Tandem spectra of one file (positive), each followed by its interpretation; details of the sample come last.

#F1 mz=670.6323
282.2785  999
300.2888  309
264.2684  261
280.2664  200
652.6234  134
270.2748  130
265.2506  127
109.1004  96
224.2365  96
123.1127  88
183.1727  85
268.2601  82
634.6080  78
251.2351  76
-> Ion C41H84NO5+, likely [M+H]+ of C41H83NO5; structure open. Confidence 0.94. Observed at 1602 s.

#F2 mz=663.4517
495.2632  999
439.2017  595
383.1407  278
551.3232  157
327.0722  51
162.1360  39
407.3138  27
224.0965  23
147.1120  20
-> No annotation. Observed at 1477 s.

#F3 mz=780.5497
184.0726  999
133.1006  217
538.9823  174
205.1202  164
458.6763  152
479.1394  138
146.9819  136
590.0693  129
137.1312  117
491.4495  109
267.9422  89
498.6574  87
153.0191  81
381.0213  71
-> Ion C44H79NO8P+, likely [M+H]+ of C44H78NO8P; structure open. Class: Glycerophospholipids. Confidence 0.98. Observed at 1619 s.

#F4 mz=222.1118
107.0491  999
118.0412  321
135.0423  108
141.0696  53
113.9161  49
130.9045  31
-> The ion is C12H16NO3+. Class: Benzene and substituted derivatives. Confidence 1.00. Observed at 1671 s.

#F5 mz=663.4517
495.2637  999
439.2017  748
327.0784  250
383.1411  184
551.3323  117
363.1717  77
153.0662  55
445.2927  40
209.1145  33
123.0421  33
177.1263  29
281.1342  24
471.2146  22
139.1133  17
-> Unassigned. Observed at 1532 s.

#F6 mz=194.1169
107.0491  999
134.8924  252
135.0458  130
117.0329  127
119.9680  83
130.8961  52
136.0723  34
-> The ion is C11H16NO2+. Confidence 0.96. Observed at 1625 s.

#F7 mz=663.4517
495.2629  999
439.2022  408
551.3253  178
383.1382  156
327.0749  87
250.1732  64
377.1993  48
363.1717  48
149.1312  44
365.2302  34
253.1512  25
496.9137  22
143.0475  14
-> Unassigned. Observed at 1512 s.

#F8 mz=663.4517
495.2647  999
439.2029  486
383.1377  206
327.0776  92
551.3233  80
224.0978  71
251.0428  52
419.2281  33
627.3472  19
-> No annotation. Observed at 1536 s.

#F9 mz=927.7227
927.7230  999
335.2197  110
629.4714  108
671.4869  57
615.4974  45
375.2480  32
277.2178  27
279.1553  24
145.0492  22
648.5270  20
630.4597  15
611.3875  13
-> Unknown. Observed at 1588 s.

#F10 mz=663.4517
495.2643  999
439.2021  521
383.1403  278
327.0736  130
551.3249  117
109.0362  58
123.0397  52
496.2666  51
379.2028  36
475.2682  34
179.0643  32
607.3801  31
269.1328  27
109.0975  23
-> No confident match or formula. Observed at 1580 s.

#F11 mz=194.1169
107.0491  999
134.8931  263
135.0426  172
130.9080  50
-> The ion is C11H16NO2+. Confidence 0.98. Observed at 1680 s.

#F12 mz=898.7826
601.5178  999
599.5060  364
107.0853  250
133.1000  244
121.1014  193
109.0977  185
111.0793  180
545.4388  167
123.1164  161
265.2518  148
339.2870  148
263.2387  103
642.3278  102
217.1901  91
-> Ion formula probably C57H104NO6+. Observed at 1581 s.

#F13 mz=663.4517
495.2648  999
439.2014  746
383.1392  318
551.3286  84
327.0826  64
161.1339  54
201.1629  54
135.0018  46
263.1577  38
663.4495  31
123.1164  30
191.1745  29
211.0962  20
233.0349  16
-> No confident match or formula. Observed at 1570 s.

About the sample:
Source: Oldenlandia diffusa
Mass spectrometer: 6545 Q-TOF LC/MS
Study design: Herbal medicine extract of Oldenlandia diffusa (BHSSC) was prepared with 50% ethanol and profiled by LC-Q-TOF in positive ion mode. Five replicate data-dependent acquisition runs are provided with no comparison groups.
Preparation in this study: 50% ethanol extract; LC-Q-TOF (Agilent 6545), positive ion mode, data-dependent acquisition.
Sample: material: herbal medicine (traditional Chinese medicine) extract; extract: 50% ethanol
Project: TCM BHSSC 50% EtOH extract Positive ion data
